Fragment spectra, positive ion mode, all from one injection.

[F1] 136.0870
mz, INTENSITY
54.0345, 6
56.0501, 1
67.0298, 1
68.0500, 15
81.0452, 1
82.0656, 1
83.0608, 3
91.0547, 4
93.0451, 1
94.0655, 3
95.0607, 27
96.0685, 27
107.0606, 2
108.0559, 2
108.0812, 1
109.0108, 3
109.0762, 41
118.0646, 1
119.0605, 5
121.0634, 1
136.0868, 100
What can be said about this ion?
The ion is C7H10N3+. Estimated probability 1.00. Retention 9.6 min.
Annotated peaks: 136.0868 = C7H10N3+ (precursor) | 119.0605 = C7H7N2+ (NH3 lost) | 109.0762 = C6H9N2+ (HCN lost) | 108.0559 = C5H6N3+ (C2H4 lost) | 107.0606 = C6H7N2+ (CH3N lost) | 95.0607 = C5H7N2+ (C2H3N lost) | 94.0655 = C6H8N+ (CH2N2 lost) | 83.0608 = C4H7N2+ (C3H3N lost) | 68.0500 = C4H6N+ (C3H4N2 lost) | 54.0345 = C3H4N+ (C4H6N2 lost)

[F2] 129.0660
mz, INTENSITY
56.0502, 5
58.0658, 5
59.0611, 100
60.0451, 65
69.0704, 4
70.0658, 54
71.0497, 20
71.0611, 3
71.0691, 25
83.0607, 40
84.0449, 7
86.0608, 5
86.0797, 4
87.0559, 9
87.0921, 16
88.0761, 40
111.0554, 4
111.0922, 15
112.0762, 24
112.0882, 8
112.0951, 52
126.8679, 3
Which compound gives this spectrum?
The ion is C5H9N2O2+. Estimated probability 0.99. Retention 9.7 min.
Annotated peaks: 87.0559 = C3H7N2O+ (C2H2O lost) | 86.0608 = C4H8NO+ (HNCO lost) | 84.0449 = C4H6NO+ (CH3NO lost) | 83.0607 = C4H7N2+ (CH2O2 lost) | 71.0497 = C4H7O+ (CH2N2O lost) | 70.0658 = C4H8N+ (CHNO2 lost) | 60.0451 = C2H6NO+ (C3H3NO lost) | 59.0611 = C2H7N2+ (C3H2O2 lost) | 58.0658 = C3H8N+ (C2HNO2 lost) | 56.0502 = C3H6N+ (C2H3NO2 lost)

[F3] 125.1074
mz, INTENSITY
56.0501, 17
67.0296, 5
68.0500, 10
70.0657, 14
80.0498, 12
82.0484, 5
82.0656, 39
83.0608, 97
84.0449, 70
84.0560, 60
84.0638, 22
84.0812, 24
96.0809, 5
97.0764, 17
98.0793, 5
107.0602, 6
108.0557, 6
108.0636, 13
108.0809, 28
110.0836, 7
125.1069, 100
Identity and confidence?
The ion is C7H13N2+. Estimated probability 0.98. Retention 9.8 min.
Annotated peaks: 125.1069 = C7H13N2+ (precursor) | 108.0809 = C7H10N+ (NH3 lost) | 97.0764 = C5H9N2+ (C2H4 lost) | 96.0809 = C6H10N+ (CH3N lost) | 84.0812 = C5H10N+ (C2H3N lost) | 83.0608 = C4H7N2+ (C3H6 lost) | 82.0656 = C5H8N+ (C2H5N lost) | 80.0498 = C5H6N+ (C2H7N lost) | 70.0657 = C4H8N+ (C3H5N lost) | 68.0500 = C4H6N+ (C3H7N lost) | 67.0296 = C3H3N2+ (C4H10 lost) | 56.0501 = C3H6N+ (C4H7N lost)

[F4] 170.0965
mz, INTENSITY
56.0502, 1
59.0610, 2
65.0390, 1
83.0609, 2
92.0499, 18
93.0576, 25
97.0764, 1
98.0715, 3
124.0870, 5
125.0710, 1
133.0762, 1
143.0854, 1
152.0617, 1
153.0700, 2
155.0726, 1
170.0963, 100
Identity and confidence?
The ion is C12H12N+. Estimated probability 1.00. Retention 9.7 min.
Annotated peaks: 170.0963 = C12H12N+ (precursor) | 153.0700 = C12H9+ (NH3 lost) | 93.0576 = C6H7N+• | 92.0499 = C6H6N+ (C6H6 lost) | 65.0390 = C5H5+

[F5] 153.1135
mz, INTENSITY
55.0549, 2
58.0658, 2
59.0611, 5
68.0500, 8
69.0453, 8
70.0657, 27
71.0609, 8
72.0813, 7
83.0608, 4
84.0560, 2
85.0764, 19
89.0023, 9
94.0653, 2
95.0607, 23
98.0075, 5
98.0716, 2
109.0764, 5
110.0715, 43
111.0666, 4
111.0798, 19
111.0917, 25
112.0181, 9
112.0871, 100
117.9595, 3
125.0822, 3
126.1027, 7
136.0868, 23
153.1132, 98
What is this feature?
The ion is C7H13N4+. Estimated probability 1.00. Retention 9.6 min.
Annotated peaks: 153.1132 = C7H13N4+ (precursor) | 136.0868 = C7H10N3+ (NH3 lost) | 126.1027 = C6H12N3+ (HCN lost) | 112.0871 = C5H10N3+ (C2H3N lost) | 111.0917 = C6H11N2+ (CH2N2 lost) | 111.0666 = C4H7N4+ (C3H6 lost) | 110.0715 = C5H8N3+ (C2H5N lost) | 109.0764 = C6H9N2+ (CH4N2 lost) | 95.0607 = C5H7N2+ (C2H6N2 lost) | 85.0764 = C4H9N2+ (C3H4N2 lost) | 83.0608 = C4H7N2+ (C3H6N2 lost) | 72.0813 = C4H10N+ (C3H3N3 lost) | 71.0609 = C3H7N2+ (C4H6N2 lost) | 70.0657 = C4H8N+ (C3H5N3 lost) | 69.0453 = C3H5N2+ (C4H8N2 lost) | 68.0500 = C4H6N+ (C3H7N3 lost) | 59.0611 = C2H7N2+ (C5H6N2 lost)

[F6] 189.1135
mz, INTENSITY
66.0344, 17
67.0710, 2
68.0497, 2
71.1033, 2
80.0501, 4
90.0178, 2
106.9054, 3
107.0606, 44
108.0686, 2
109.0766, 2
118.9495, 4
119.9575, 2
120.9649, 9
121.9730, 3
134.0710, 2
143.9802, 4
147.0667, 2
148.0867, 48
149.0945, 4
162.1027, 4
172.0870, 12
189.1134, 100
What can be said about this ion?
The ion is C10H13N4+. Estimated probability 0.99. Retention 9.8 min.
Annotated peaks: 189.1134 = C10H13N4+ (precursor) | 172.0870 = C10H10N3+ (NH3 lost) | 162.1027 = C9H12N3+ (HCN lost) | 148.0867 = C8H10N3+ (C2H3N lost) | 147.0667 = C7H7N4+ (C3H6 lost) | 134.0710 = C7H8N3+ (C3H5N lost) | 109.0766 = C6H9N2+ (C4H4N2 lost) | 107.0606 = C6H7N2+ (C4H6N2 lost) | 80.0501 = C5H6N+ | 66.0344 = C4H4N+

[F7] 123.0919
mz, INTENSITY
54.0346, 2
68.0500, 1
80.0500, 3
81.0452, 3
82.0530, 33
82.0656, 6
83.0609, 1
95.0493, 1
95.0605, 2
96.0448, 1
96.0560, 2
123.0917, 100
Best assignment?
The ion is C7H11N2+. Estimated probability 1.00. Retention 9.7 min.
Annotated peaks: 123.0917 = C7H11N2+ (precursor) | 95.0605 = C5H7N2+ (C2H4 lost) | 82.0656 = C5H8N+ (C2H3N lost) | 81.0452 = C4H5N2+ (C3H6 lost) | 80.0500 = C5H6N+ (C2H5N lost) | 68.0500 = C4H6N+ (C3H5N lost) | 54.0346 = C3H4N+ (C4H7N lost)

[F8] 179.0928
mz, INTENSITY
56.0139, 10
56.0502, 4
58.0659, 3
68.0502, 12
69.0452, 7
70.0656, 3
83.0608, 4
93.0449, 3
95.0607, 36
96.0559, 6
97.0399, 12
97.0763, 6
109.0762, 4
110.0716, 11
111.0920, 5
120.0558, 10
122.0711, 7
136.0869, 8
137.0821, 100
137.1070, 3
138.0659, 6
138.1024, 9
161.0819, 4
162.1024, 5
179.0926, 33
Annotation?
The ion is C8H11N4O+. Estimated probability 1.00. Retention 9.6 min.
Annotated peaks: 179.0926 = C8H11N4O+ (precursor) | 138.0659 = C6H8N3O+ (C2H3N lost) | 137.0821 = C6H9N4+ (C2H2O lost) | 136.0869 = C7H10N3+ (HNCO lost) | 122.0711 = C6H8N3+ (C2H3NO lost) | 120.0558 = C6H6N3+ (C2H5NO lost) | 111.0920 = C6H11N2+ (C2N2O lost) | 110.0716 = C5H8N3+ (C3H3NO lost) | 109.0762 = C6H9N2+ (C2H2N2O lost) | 97.0763 = C5H9N2+ (C3H2N2O lost) | 97.0399 = C4H5N2O+ (C4H6N2 lost) | 96.0559 = C4H6N3+ (C4H5NO lost) | 95.0607 = C5H7N2+ (C3H4N2O lost) | 69.0452 = C3H5N2+ | 68.0502 = C4H6N+ | 56.0502 = C3H6N+ | 56.0139 = C2H2NO+

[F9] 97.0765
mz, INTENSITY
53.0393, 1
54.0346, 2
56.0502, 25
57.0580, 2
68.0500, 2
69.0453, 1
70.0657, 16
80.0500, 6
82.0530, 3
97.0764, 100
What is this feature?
The ion is C5H9N2+. Estimated probability 1.00. Retention 9.7 min.
Annotated peaks: 97.0764 = C5H9N2+ (precursor) | 80.0500 = C5H6N+ (NH3 lost) | 70.0657 = C4H8N+ (HCN lost) | 69.0453 = C3H5N2+ (C2H4 lost) | 68.0500 = C4H6N+ (CH3N lost) | 56.0502 = C3H6N+ (C2H3N lost) | 54.0346 = C3H4N+ (C2H5N lost)

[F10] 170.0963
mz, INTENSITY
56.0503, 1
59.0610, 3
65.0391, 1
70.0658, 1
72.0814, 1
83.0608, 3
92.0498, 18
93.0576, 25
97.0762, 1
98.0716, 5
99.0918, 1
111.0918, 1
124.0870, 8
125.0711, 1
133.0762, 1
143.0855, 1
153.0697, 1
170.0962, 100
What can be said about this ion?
The ion is C12H12N+. Estimated probability 1.00. Retention 9.8 min.
Annotated peaks: 170.0962 = C12H12N+ (precursor) | 153.0697 = C12H9+ (NH3 lost) | 93.0576 = C6H7N+• | 92.0498 = C6H6N+ (C6H6 lost) | 65.0391 = C5H5+ | 56.0503 = C3H6N+

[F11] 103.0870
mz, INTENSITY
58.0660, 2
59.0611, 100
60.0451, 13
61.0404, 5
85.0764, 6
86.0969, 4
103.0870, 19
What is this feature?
Ion C4H11N2O+, likely [M+H]+ of C4H10N2O; structure open. Estimated probability 0.92. Retention 9.7 min.
Candidates for C4H10N2O [M+H]+, with the chance of each: 2,5-dimethyl-1,3,4-oxadiazolidine, CC1NNC(C)O1: 0.09 | 3,5-dimethyl-1,2,4-oxadiazolidine, CC1NOC(C)N1: 0.03 | other: 0.88
Annotated peaks: 103.0870 = C4H11N2O+ (precursor) | 85.0764 = C4H9N2+ (H2O lost) | 60.0451 = C2H6NO+ (C2H5N lost) | 59.0611 = C2H7N2+ (C2H4O lost)

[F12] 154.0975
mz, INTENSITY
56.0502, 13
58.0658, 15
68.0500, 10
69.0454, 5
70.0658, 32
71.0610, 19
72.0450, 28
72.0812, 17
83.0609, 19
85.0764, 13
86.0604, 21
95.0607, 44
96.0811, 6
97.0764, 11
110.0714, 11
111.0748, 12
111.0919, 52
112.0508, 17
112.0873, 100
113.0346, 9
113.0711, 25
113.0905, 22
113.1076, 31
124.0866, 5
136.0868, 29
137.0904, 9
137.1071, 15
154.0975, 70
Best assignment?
The ion is C7H12N3O+. Estimated probability 1.00. Retention 9.6 min.
Annotated peaks: 154.0975 = C7H12N3O+ (precursor) | 136.0868 = C7H10N3+ (H2O lost) | 124.0866 = C6H10N3+ (CH2O lost) | 113.0711 = C5H9N2O+ (C2H3N lost) | 112.0873 = C5H10N3+ (C2H2O lost) | 112.0508 = C4H6N3O+ (C3H6 lost) | 111.0919 = C6H11N2+ (HNCO lost) | 110.0714 = C5H8N3+ (C2H4O lost) | 97.0764 = C5H9N2+ (C2H3NO lost) | 96.0811 = C6H10N+ (CH2N2O lost) | 95.0607 = C5H7N2+ (C2H5NO lost) | 86.0604 = C4H8NO+ (C3H4N2 lost) | 85.0764 = C4H9N2+ (C3H3NO lost) | 83.0609 = C4H7N2+ (C3H5NO lost) | 72.0812 = C4H10N+ (C3H2N2O lost) | 72.0450 = C3H6NO+ (C4H6N2 lost) | 71.0610 = C3H7N2+ (C4H5NO lost) | 70.0658 = C4H8N+ (C3H4N2O lost) | 69.0454 = C3H5N2+ (C4H7NO lost) | 68.0500 = C4H6N+ (C3H6N2O lost) | 58.0658 = C3H8N+ (C4H4N2O lost) | 56.0502 = C3H6N+ (C4H6N2O lost)

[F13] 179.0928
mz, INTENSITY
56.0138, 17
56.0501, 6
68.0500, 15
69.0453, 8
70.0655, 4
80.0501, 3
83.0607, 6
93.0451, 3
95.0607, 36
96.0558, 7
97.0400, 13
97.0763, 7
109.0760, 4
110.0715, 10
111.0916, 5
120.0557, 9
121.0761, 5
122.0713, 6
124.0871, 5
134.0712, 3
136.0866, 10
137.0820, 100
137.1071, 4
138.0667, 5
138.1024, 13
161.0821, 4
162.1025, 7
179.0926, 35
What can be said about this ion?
The ion is C8H11N4O+. Likely class: Azoles. Estimated probability 1.00. Retention 9.8 min.
Annotated peaks: 179.0926 = C8H11N4O+ (precursor) | 161.0821 = C8H9N4+ (H2O lost) | 138.0667 = C6H8N3O+ (C2H3N lost) | 137.0820 = C6H9N4+ (C2H2O lost) | 136.0866 = C7H10N3+ (HNCO lost) | 124.0871 = C6H10N3+ (C2HNO lost) | 122.0713 = C6H8N3+ (C2H3NO lost) | 121.0761 = C7H9N2+ (CH2N2O lost) | 120.0557 = C6H6N3+ (C2H5NO lost) | 111.0916 = C6H11N2+ (C2N2O lost) | 110.0715 = C5H8N3+ (C3H3NO lost) | 97.0763 = C5H9N2+ (C3H2N2O lost) | 97.0400 = C4H5N2O+ (C4H6N2 lost) | 96.0558 = C4H6N3+ (C4H5NO lost) | 95.0607 = C5H7N2+ (C3H4N2O lost) | 83.0607 = C4H7N2+ (C4H4N2O lost) | 70.0655 = C4H8N+ | 69.0453 = C3H5N2+ | 68.0500 = C4H6N+ | 56.0501 = C3H6N+ | 56.0138 = C2H2NO+

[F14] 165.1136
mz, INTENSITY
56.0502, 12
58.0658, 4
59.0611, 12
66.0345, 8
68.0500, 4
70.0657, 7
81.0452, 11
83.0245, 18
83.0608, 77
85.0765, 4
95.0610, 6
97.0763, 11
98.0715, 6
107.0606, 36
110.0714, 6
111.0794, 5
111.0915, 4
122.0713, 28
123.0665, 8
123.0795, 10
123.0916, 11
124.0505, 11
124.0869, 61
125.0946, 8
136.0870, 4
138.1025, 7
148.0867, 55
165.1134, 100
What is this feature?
The ion is C8H13N4+. Estimated probability 1.00. Retention 9.7 min.
Annotated peaks: 165.1134 = C8H13N4+ (precursor) | 148.0867 = C8H10N3+ (NH3 lost) | 138.1025 = C7H12N3+ (HCN lost) | 136.0870 = C7H10N3+ (CH3N lost) | 124.0869 = C6H10N3+ (C2H3N lost) | 123.0916 = C7H11N2+ (CH2N2 lost) | 123.0795 = C6H9N3+• | 123.0665 = C5H7N4+ (C3H6 lost) | 122.0713 = C6H8N3+ (C2H5N lost) | 111.0915 = C6H11N2+ (C2H2N2 lost) | 110.0714 = C5H8N3+ (C3H5N lost) | 107.0606 = C6H7N2+ (C2H6N2 lost) | 98.0715 = C4H8N3+ (C4H5N lost) | 97.0763 = C5H9N2+ (C3H4N2 lost) | 95.0610 = C5H7N2+ (C3H6N2 lost) | 85.0765 = C4H9N2+ (C4H4N2 lost) | 83.0608 = C4H7N2+ (C4H6N2 lost) | 81.0452 = C4H5N2+ (C4H8N2 lost) | 70.0657 = C4H8N+ (C4H5N3 lost) | 68.0500 = C4H6N+ (C4H7N3 lost) | 66.0345 = C4H4N+ (C4H9N3 lost) | 59.0611 = C2H7N2+ | 58.0658 = C3H8N+ | 56.0502 = C3H6N+

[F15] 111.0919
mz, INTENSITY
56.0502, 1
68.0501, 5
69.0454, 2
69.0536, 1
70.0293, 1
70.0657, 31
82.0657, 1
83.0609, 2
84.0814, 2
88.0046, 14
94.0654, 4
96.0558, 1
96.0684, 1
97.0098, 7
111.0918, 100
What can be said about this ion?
The ion is C6H11N2+. Estimated probability 1.00. Retention 9.8 min.
Annotated peaks: 111.0918 = C6H11N2+ (precursor) | 94.0654 = C6H8N+ (NH3 lost) | 84.0814 = C5H10N+ (HCN lost) | 83.0609 = C4H7N2+ (C2H4 lost) | 70.0657 = C4H8N+ (C2H3N lost) | 69.0454 = C3H5N2+ (C3H6 lost) | 68.0501 = C4H6N+ (C2H5N lost)

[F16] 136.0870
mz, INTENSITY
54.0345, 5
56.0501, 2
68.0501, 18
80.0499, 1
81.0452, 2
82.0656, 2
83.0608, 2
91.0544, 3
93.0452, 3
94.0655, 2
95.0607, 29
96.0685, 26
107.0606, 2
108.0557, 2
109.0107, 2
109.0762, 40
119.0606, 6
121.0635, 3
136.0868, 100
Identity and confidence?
The ion is C7H10N3+. Estimated probability 1.00. Retention 9.8 min.
Annotated peaks: 136.0868 = C7H10N3+ (precursor) | 119.0606 = C7H7N2+ (NH3 lost) | 109.0762 = C6H9N2+ (HCN lost) | 108.0557 = C5H6N3+ (C2H4 lost) | 107.0606 = C6H7N2+ (CH3N lost) | 95.0607 = C5H7N2+ (C2H3N lost) | 94.0655 = C6H8N+ (CH2N2 lost) | 93.0452 = C5H5N2+ (C2H5N lost) | 83.0608 = C4H7N2+ (C3H3N lost) | 82.0656 = C5H8N+ (C2H2N2 lost) | 81.0452 = C4H5N2+ (C3H5N lost) | 68.0501 = C4H6N+ (C3H4N2 lost) | 56.0501 = C3H6N+ (C4H4N2 lost) | 54.0345 = C3H4N+ (C4H6N2 lost)

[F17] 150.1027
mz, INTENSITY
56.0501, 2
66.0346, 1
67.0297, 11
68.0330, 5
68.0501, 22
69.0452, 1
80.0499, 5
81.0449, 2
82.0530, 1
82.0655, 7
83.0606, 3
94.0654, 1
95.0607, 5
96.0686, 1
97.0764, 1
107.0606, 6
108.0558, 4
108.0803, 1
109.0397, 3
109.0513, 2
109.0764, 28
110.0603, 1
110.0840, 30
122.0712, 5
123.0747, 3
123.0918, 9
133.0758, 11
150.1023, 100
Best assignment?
The ion is C8H12N3+. Estimated probability 0.97. Retention 9.7 min.
Annotated peaks: 150.1023 = C8H12N3+ (precursor) | 133.0758 = C8H9N2+ (NH3 lost) | 123.0918 = C7H11N2+ (HCN lost) | 122.0712 = C6H8N3+ (C2H4 lost) | 109.0764 = C6H9N2+ (C2H3N lost) | 108.0558 = C5H6N3+ (C3H6 lost) | 107.0606 = C6H7N2+ (C2H5N lost) | 95.0607 = C5H7N2+ (C3H5N lost) | 94.0654 = C6H8N+ (C2H4N2 lost) | 83.0606 = C4H7N2+ (C4H5N lost) | 82.0655 = C5H8N+ (C3H4N2 lost) | 81.0449 = C4H5N2+ (C4H7N lost) | 80.0499 = C5H6N+ (C3H6N2 lost) | 68.0501 = C4H6N+ (C4H6N2 lost) | 67.0297 = C3H3N2+ (C5H9N lost) | 56.0501 = C3H6N+ (C5H6N2 lost)

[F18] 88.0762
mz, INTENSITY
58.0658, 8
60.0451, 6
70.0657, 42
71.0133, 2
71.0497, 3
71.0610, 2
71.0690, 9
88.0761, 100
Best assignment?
Ion C4H10NO+, likely [M+H]+ of C4H9NO; structure open. Estimated probability 0.98. Retention 9.8 min.
Candidates for C4H9NO [M+H]+, with the chance of each: 2-(1-Aziridinyl)ethanol, OCCN1CC1: 0.09 | pyrrolidin-3-ol, OC1CCNC1: 0.04 | other: 0.87
Annotated peaks: 88.0761 = C4H10NO+ (precursor) | 71.0497 = C4H7O+ (NH3 lost) | 70.0657 = C4H8N+ (H2O lost) | 60.0451 = C2H6NO+ (C2H4 lost) | 58.0658 = C3H8N+ (CH2O lost)

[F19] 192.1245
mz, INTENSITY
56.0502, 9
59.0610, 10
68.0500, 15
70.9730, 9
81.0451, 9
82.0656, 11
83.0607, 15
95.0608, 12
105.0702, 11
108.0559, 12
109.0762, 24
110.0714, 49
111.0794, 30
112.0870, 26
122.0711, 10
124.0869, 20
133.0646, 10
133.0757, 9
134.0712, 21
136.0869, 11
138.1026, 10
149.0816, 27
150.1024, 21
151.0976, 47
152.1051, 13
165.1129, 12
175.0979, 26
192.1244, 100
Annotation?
The ion is C9H14N5+. Estimated probability 0.98. Retention 9.8 min.
Annotated peaks: 192.1244 = C9H14N5+ (precursor) | 175.0979 = C9H11N4+ (NH3 lost) | 152.1051 = C7H12N4+• | 151.0976 = C7H11N4+ (C2H3N lost) | 150.1024 = C8H12N3+ (CH2N2 lost) | 149.0816 = C7H9N4+ (C2H5N lost) | 138.1026 = C7H12N3+ (C2H2N2 lost) | 136.0869 = C7H10N3+ (C2H4N2 lost) | 134.0712 = C7H8N3+ (C2H6N2 lost) | 133.0757 = C8H9N2+ (CH5N3 lost) | 133.0646 = C7H7N3+• | 124.0869 = C6H10N3+ (C3H4N2 lost) | 122.0711 = C6H8N3+ (C3H6N2 lost) | 112.0870 = C5H10N3+ (C4H4N2 lost) | 110.0714 = C5H8N3+ (C4H6N2 lost) | 109.0762 = C6H9N2+ (C3H5N3 lost) | 108.0559 = C5H6N3+ (C4H8N2 lost) | 95.0608 = C5H7N2+ (C4H7N3 lost) | 83.0607 = C4H7N2+ | 82.0656 = C5H8N+ | 81.0451 = C4H5N2+ | 68.0500 = C4H6N+ | 59.0610 = C2H7N2+ | 56.0502 = C3H6N+

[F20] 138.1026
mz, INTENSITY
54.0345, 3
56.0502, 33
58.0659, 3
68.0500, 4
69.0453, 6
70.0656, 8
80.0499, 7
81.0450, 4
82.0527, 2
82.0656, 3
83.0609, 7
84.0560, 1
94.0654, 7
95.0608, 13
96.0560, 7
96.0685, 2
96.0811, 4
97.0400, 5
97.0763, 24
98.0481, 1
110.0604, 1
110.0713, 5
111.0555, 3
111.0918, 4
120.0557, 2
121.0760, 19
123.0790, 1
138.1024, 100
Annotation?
The ion is C7H12N3+. Estimated probability 1.00. Retention 9.8 min.
Annotated peaks: 138.1024 = C7H12N3+ (precursor) | 121.0760 = C7H9N2+ (NH3 lost) | 111.0918 = C6H11N2+ (HCN lost) | 110.0713 = C5H8N3+ (C2H4 lost) | 97.0763 = C5H9N2+ (C2H3N lost) | 96.0811 = C6H10N+ (CH2N2 lost) | 96.0560 = C4H6N3+ (C3H6 lost) | 95.0608 = C5H7N2+ (C2H5N lost) | 94.0654 = C6H8N+ (CH4N2 lost) | 83.0609 = C4H7N2+ (C3H5N lost) | 82.0656 = C5H8N+ (C2H4N2 lost) | 81.0450 = C4H5N2+ (C3H7N lost) | 80.0499 = C5H6N+ (C2H6N2 lost) | 70.0656 = C4H8N+ (C3H4N2 lost) | 69.0453 = C3H5N2+ (C4H7N lost) | 68.0500 = C4H6N+ (C3H6N2 lost) | 58.0659 = C3H8N+ (C4H4N2 lost) | 56.0502 = C3H6N+ (C4H6N2 lost) | 54.0345 = C3H4N+ (C4H8N2 lost)

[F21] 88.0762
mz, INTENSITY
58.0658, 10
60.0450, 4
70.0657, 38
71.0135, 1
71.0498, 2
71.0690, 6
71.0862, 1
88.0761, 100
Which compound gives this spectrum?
Ion C4H10NO+, likely [M+H]+ of C4H9NO; structure open. Estimated probability 0.98. Retention 9.6 min.
Candidates for C4H9NO [M+H]+, with the chance of each: 2-(1-Aziridinyl)ethanol, OCCN1CC1: 0.09 | pyrrolidin-3-ol, OC1CCNC1: 0.04 | other: 0.87
Annotated peaks: 88.0761 = C4H10NO+ (precursor) | 71.0498 = C4H7O+ (NH3 lost) | 70.0657 = C4H8N+ (H2O lost) | 60.0450 = C2H6NO+ (C2H4 lost) | 58.0658 = C3H8N+ (CH2O lost)

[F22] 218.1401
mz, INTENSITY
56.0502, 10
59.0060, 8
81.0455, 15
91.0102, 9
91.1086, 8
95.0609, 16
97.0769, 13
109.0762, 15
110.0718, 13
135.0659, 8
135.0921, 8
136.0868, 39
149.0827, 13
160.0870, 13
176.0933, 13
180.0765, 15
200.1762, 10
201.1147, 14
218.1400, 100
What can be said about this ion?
Best ion formula, uncertain: C11H16N5+. Estimated probability 0.76. Retention 9.7 min.
Annotated peaks: 218.1400 = C11H16N5+ (precursor) | 201.1147 = C11H13N4+ (NH3 lost) | 176.0933 = C8H10N5+ (C3H6 lost) | 160.0870 = C9H10N3+ (C2H6N2 lost) | 149.0827 = C7H9N4+ (C4H7N lost) | 136.0868 = C7H10N3+ (C4H6N2 lost) | 135.0921 = C8H11N2+ (C3H5N3 lost) | 110.0718 = C5H8N3+ | 109.0762 = C6H9N2+ | 97.0769 = C5H9N2+ | 95.0609 = C5H7N2+ | 81.0455 = C4H5N2+ | 56.0502 = C3H6N+

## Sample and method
Acquired on: Q Exactive Plus
This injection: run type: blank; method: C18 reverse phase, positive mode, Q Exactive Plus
Dataset: Universtiy of Oklahoma USA soils 2019
MassIVE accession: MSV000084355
